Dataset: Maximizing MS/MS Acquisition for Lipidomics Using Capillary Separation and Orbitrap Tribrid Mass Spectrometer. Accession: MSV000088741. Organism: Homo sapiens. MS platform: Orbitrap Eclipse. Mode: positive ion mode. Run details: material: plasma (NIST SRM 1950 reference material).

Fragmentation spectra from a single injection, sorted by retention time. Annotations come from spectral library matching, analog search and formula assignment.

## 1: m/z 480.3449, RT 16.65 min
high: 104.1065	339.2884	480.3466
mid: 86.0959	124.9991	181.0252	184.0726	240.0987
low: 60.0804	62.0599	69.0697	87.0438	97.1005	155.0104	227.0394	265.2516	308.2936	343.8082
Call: [M+H]+ of C24H50NO6P. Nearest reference: LPC O-16:1; the fit is partial.
Assigned peaks: m/z 60.0804 C3H10N+; m/z 69.0697 C5H9+; m/z 86.0959 C5H12N+; m/z 97.1005 C7H13+; m/z 104.1065 C5H14NO+; m/z 124.9991 C2H6O4P+; m/z 181.0252 C5H10O5P+; m/z 184.0726 C5H15NO4P+; m/z 240.0987 C8H19NO5P+; m/z 480.3466 C24H51NO6P+ precursor

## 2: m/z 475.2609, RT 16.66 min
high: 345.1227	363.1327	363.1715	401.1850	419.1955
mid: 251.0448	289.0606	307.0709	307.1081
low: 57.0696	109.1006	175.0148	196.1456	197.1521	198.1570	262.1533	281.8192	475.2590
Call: Unknown.

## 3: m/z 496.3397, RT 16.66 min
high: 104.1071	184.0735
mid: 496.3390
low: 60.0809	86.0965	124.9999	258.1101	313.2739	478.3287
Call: LPC 16:0, C24H50NO7P, [M+H]+; lysophosphatidylcholine by its class-specific fragments.
Assigned peaks: m/z 86.0965 C5H12N+; m/z 104.1071 C5H14NO+; m/z 184.0735 C5H15NO4P+; m/z 478.3287 C24H49NO6P+; m/z 496.3390 C24H51NO7P+ precursor

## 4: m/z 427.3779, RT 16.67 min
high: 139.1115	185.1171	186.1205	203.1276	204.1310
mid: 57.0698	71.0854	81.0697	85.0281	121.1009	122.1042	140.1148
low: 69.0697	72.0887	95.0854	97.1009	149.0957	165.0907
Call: Likely formula C26H50O4 ([M+H]+, ion C26H51O4+). Class: Fatty Acyls.
Ranked candidates for C26H50O4 [M+H]+: bis (2ethylhexyl) sebacate, CCCCC(CC)COC(=O)CCCCCCCCC(=O)OCC(CC)CCCC (0.10); Dioctyl sebacate, CCCCCCCCOC(=O)CCCCCCCCC(=O)OCCCCCCCC (0.10); bis(6-methylheptyl) decanedioate, CC(C)CCCCCOC(=O)CCCCCCCCC(=O)OCCCCCC(C)C (0.03); other (0.77)
Assigned peaks: m/z 57.0698 C4H9+; m/z 69.0697 C5H9+; m/z 71.0854 C5H11+; m/z 81.0697 C6H9+; m/z 85.0281 C4H5O2+; m/z 95.0854 C7H11+; m/z 97.1009 C7H13+; m/z 121.1009 C9H13+; m/z 139.1115 C9H15O+; m/z 149.0957 C10H13O+; m/z 165.0907 C10H13O2+; m/z 185.1171 C10H17O3+; m/z 203.1276 C10H19O4+

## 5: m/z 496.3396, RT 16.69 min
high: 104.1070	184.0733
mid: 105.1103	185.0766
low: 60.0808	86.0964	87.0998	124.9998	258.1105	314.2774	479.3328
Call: Level 3: LPC 16:0 | C24H50NO7P | [M+H]+.
Assigned peaks: m/z 86.0964 C5H12N+; m/z 104.1070 C5H14NO+; m/z 184.0733 C5H15NO4P+

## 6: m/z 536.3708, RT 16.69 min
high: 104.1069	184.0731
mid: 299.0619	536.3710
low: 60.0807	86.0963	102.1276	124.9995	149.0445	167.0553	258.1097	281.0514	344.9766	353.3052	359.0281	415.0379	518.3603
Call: Lipid: LPC 19:1 (C27H54NO7P, [M+H]+).
Assigned peaks: m/z 86.0963 C5H12N+; m/z 104.1069 C5H14NO+; m/z 184.0731 C5H15NO4P+; m/z 518.3603 C27H53NO6P+; m/z 536.3710 C27H55NO7P+ precursor

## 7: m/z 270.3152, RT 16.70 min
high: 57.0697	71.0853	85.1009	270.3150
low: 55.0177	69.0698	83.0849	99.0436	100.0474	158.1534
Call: The ion is C18H40N+. Class: Organonitrogen compounds.
Assigned peaks: m/z 57.0697 C4H9+; m/z 71.0853 C5H11+; m/z 85.1009 C6H13+; m/z 270.3150 C18H40N+ precursor

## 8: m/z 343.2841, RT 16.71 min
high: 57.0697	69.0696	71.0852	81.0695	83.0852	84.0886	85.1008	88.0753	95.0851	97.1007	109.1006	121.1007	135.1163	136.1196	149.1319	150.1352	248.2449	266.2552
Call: Likely formula C20H38O4 ([M+H]+, ion C20H39O4+).
Assigned peaks: m/z 57.0697 C4H9+; m/z 69.0696 C5H9+; m/z 71.0852 C5H11+; m/z 81.0695 C6H9+; m/z 83.0852 C6H11+; m/z 85.1008 C6H13+; m/z 95.0851 C7H11+; m/z 97.1007 C7H13+; m/z 109.1006 C8H13+; m/z 121.1007 C9H13+; m/z 135.1163 C10H15+; m/z 149.1319 C11H17+

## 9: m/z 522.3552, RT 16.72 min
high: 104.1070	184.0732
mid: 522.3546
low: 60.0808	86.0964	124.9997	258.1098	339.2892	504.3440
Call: Lipid: LPC 18:1 (C26H52NO7P, [M+H]+).
Assigned peaks: m/z 86.0964 C5H12N+; m/z 104.1070 C5H14NO+; m/z 184.0732 C5H15NO4P+; m/z 504.3440 C26H51NO6P+; m/z 522.3546 C26H53NO7P+ precursor

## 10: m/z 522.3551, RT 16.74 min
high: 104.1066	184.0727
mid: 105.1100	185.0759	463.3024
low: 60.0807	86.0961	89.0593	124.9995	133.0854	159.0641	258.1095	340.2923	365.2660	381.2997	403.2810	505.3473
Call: Fragments are those of a lysophosphatidylcholine. Mass fits LPC 18:1, C26H52NO7P, as [M+H]+.
Assigned peaks: m/z 86.0961 C5H12N+; m/z 104.1066 C5H14NO+; m/z 184.0727 C5H15NO4P+

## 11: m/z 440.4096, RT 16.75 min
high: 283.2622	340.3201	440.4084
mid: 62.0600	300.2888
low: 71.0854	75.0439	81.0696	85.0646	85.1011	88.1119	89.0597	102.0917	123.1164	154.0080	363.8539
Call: Likely formula C27H53NO3 ([M+H]+, ion C27H54NO3+). Class: Fatty Acyls.
Ranked candidates for C27H53NO3 [M+H]+: CCCCCCCCCCCCCCCC(=O)OCCN1C(C)(C)CC(O)CC1(C)C (in silico) (0.20); other (0.80)
Assigned peaks: m/z 62.0600 C2H8NO+; m/z 75.0439 C3H7O2+; m/z 85.0646 C5H9O+; m/z 123.1164 C9H15+; m/z 283.2622 C18H35O2+; m/z 300.2888 C18H38NO2+; m/z 340.3201 C21H42NO2+; m/z 440.4084 C27H54NO3+ precursor

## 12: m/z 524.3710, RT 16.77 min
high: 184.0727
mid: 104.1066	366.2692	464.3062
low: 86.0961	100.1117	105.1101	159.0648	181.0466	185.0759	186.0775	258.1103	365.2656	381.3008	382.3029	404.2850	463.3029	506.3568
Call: lysophosphatidylcholine; LPC 18:0; C26H54NO7P; [M+H]+.
Assigned peaks: m/z 104.1066 C5H14NO+; m/z 184.0727 C5H15NO4P+

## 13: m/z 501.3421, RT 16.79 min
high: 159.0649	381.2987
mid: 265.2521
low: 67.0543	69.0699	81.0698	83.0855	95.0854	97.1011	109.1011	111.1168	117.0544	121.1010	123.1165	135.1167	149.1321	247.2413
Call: The ion is C27H49O8+.
Assigned peaks: m/z 95.0854 C7H11+; m/z 97.1011 C7H13+; m/z 109.1011 C8H13+; m/z 159.0649 C7H11O4+; m/z 265.2521 C18H33O+; m/z 381.2987 C23H41O4+

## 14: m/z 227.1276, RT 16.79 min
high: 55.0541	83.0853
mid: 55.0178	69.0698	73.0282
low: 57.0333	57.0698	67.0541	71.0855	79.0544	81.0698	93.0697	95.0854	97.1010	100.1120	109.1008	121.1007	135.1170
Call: Likely formula C12H18O4 ([M+H]+, ion C12H19O4+).
Ranked candidates for C12H18O4 [M+H]+: 1,6-Bis(acryloyloxy)hexane, C=CC(=O)OCCCCCCOC(=O)C=C (0.47); (3-methyl-5-prop-2-enoyloxypentyl) prop-2-enoate, C=CC(=O)OCCC(C)CCOC(=O)C=C (0.07); 2-prop-2-enoyloxyhexyl prop-2-enoate, C=CC(=O)OCC(CCCC)OC(=O)C=C (0.04); 5-prop-2-enoyloxyhexyl prop-2-enoate, C=CC(=O)OCCCCC(C)OC(=O)C=C (0.04); other (0.38)
Assigned peaks: m/z 55.0178 C3H3O+; m/z 55.0541 C4H7+; m/z 57.0698 C4H9+; m/z 69.0698 C5H9+; m/z 73.0282 C3H5O2+; m/z 81.0698 C6H9+; m/z 83.0853 C6H11+; m/z 93.0697 C7H9+; m/z 95.0854 C7H11+; m/z 121.1007 C9H13+

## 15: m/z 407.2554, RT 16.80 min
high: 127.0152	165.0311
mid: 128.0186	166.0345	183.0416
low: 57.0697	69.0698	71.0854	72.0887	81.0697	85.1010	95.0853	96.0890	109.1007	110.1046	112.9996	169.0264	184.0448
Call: The ion is C20H40O6P+. This ion alone may not settle the call.
Assigned peaks: m/z 57.0697 C4H9+; m/z 71.0854 C5H11+; m/z 95.0853 C7H11+; m/z 127.0152 C2H8O4P+; m/z 165.0311 C5H10O4P+; m/z 183.0416 C5H12O5P+

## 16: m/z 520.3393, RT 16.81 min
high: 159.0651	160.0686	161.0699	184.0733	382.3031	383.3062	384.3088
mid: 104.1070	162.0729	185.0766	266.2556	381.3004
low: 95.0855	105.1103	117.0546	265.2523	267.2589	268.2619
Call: Lipid: LPC 18:2 (C26H50NO7P, [M+H]+). Double-bond position and branching are not determined.
Assigned peaks: m/z 104.1070 C5H14NO+; m/z 159.0651 C7H11O4+; m/z 184.0733 C5H15NO4P+; m/z 265.2523 C18H33O+; m/z 268.2619 C17H34NO+; m/z 384.3088 C22H42NO4+

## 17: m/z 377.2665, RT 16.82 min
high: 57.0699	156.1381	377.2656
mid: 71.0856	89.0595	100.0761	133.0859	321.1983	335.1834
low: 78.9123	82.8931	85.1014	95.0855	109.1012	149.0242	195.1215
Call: The ion is C21H38NaO4+. This ion alone may not settle the call.
Assigned peaks: m/z 57.0699 C4H9+; m/z 71.0856 C5H11+; m/z 85.1014 C6H13+; m/z 95.0855 C7H11+; m/z 109.1012 C8H13+; m/z 377.2656 C21H38NaO4+ precursor

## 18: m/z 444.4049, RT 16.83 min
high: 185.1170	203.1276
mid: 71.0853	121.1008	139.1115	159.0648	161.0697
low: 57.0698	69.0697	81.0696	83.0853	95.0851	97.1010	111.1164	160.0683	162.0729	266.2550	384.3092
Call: Likely formula C26H50O4 ([M+NH4]+, ion C26H54NO4+). Class: Fatty Acyls.
Ranked candidates for C26H50O4 [M+NH4]+: bis (2ethylhexyl) sebacate, CCCCC(CC)COC(=O)CCCCCCCCC(=O)OCC(CC)CCCC (0.22); Dioctyl sebacate, CCCCCCCCOC(=O)CCCCCCCCC(=O)OCCCCCCCC (0.08); other (0.70)
Assigned peaks: m/z 57.0698 C4H9+; m/z 71.0853 C5H11+; m/z 81.0696 C6H9+; m/z 95.0851 C7H11+; m/z 121.1008 C9H13+; m/z 139.1115 C9H15O+; m/z 159.0648 C7H11O4+; m/z 185.1170 C10H17O3+; m/z 203.1276 C10H19O4+

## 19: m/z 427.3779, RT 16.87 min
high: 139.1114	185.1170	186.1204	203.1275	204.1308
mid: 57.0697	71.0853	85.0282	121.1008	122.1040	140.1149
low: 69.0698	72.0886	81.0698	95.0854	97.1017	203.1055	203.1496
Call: Likely formula C26H50O4 ([M+H]+, ion C26H51O4+). Class: Fatty Acyls.
Ranked candidates for C26H50O4 [M+H]+: bis (2ethylhexyl) sebacate, CCCCC(CC)COC(=O)CCCCCCCCC(=O)OCC(CC)CCCC (0.10); Dioctyl sebacate, CCCCCCCCOC(=O)CCCCCCCCC(=O)OCCCCCCCC (0.10); bis(6-methylheptyl) decanedioate, CC(C)CCCCCOC(=O)CCCCCCCCC(=O)OCCCCCC(C)C (0.03); other (0.77)
Assigned peaks: m/z 57.0697 C4H9+; m/z 71.0853 C5H11+; m/z 81.0698 C6H9+; m/z 85.0282 C4H5O2+; m/z 121.1008 C9H13+; m/z 139.1114 C9H15O+; m/z 185.1170 C10H17O3+; m/z 203.1275 C10H19O4+

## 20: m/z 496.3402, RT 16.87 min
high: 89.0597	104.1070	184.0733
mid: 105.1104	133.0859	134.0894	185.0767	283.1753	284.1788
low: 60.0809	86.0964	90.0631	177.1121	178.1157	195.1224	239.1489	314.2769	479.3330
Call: LPC 16:0, C24H50NO7P, [M+H]+; lysophosphatidylcholine by its class-specific fragments.
Assigned peaks: m/z 86.0964 C5H12N+; m/z 104.1070 C5H14NO+; m/z 184.0733 C5H15NO4P+

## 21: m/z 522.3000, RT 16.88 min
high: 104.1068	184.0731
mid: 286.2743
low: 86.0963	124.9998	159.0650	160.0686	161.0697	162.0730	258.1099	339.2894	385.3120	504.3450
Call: Unassigned.

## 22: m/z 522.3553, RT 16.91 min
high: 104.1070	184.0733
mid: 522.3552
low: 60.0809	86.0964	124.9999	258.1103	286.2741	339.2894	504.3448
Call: Lipid: LPC 18:1 (C26H52NO7P, [M+H]+).
Assigned peaks: m/z 86.0964 C5H12N+; m/z 104.1070 C5H14NO+; m/z 184.0733 C5H15NO4P+; m/z 504.3448 C26H51NO6P+; m/z 522.3552 C26H53NO7P+ precursor

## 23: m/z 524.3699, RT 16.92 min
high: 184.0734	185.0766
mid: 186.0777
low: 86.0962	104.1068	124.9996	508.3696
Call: The ion is C26H55NO7P+.
Assigned peaks: m/z 184.0734 C5H15NO4P+

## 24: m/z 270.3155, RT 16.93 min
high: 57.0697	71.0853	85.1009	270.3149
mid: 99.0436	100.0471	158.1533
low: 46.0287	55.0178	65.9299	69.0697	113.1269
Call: The ion is C18H40N+. Class: Organonitrogen compounds.
Assigned peaks: m/z 57.0697 C4H9+; m/z 71.0853 C5H11+; m/z 85.1009 C6H13+; m/z 270.3149 C18H40N+ precursor

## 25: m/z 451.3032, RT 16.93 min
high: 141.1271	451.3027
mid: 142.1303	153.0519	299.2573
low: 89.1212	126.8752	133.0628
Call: No confident match or formula.

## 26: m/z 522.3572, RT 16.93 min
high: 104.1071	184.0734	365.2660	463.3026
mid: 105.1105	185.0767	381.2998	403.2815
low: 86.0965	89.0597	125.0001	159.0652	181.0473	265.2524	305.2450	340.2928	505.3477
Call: lysophosphatidylcholine; LPC 18:1; C26H52NO7P; [M+H]+. The chain is known only by its carbons and double bonds.
Assigned peaks: m/z 104.1071 C5H14NO+; m/z 159.0652 C7H11O4+; m/z 184.0734 C5H15NO4P+; m/z 381.2998 C23H41O4+

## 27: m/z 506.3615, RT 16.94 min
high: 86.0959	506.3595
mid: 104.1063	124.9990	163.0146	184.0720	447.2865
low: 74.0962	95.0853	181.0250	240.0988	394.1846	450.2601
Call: The ion is C26H53NO6P+.
Assigned peaks: m/z 74.0962 C4H12N+; m/z 86.0959 C5H12N+; m/z 95.0853 C7H11+; m/z 104.1063 C5H14NO+; m/z 124.9990 C2H6O4P+; m/z 163.0146 C5H8O4P+; m/z 181.0250 C5H10O5P+; m/z 184.0720 C5H15NO4P+; m/z 240.0988 C8H19NO5P+; m/z 447.2865 C23H44O6P+; m/z 506.3595 C26H53NO6P+ precursor

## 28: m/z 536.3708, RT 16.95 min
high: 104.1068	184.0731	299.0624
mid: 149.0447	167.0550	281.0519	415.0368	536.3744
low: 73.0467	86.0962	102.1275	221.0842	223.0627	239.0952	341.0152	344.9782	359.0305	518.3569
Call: [M+H]+ of LPC 19:1, C27H54NO7P (rule-based lipid annotation).
Assigned peaks: m/z 86.0962 C5H12N+; m/z 102.1275 C6H16N+; m/z 104.1068 C5H14NO+; m/z 184.0731 C5H15NO4P+; m/z 536.3744 C27H55NO7P+ precursor

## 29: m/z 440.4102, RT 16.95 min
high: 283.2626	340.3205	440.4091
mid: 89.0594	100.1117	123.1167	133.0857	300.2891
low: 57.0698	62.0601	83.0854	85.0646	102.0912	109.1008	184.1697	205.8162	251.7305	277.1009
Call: Likely formula C27H53NO3 ([M+H]+, ion C27H54NO3+).
Ranked candidates for C27H53NO3 [M+H]+: CCCCCCCCCCCCCCCC(=O)OCCN1C(C)(C)CC(O)CC1(C)C (in silico) (0.20); other (0.80)
Assigned peaks: m/z 57.0698 C4H9+; m/z 62.0601 C2H8NO+; m/z 83.0854 C6H11+; m/z 85.0646 C5H9O+; m/z 100.1117 C6H14N+; m/z 102.0912 C5H12NO+; m/z 109.1008 C8H13+; m/z 123.1167 C9H15+; m/z 184.1697 C11H22NO+; m/z 283.2626 C18H35O2+; m/z 300.2891 C18H38NO2+; m/z 340.3205 C21H42NO2+; m/z 440.4091 C27H54NO3+ precursor
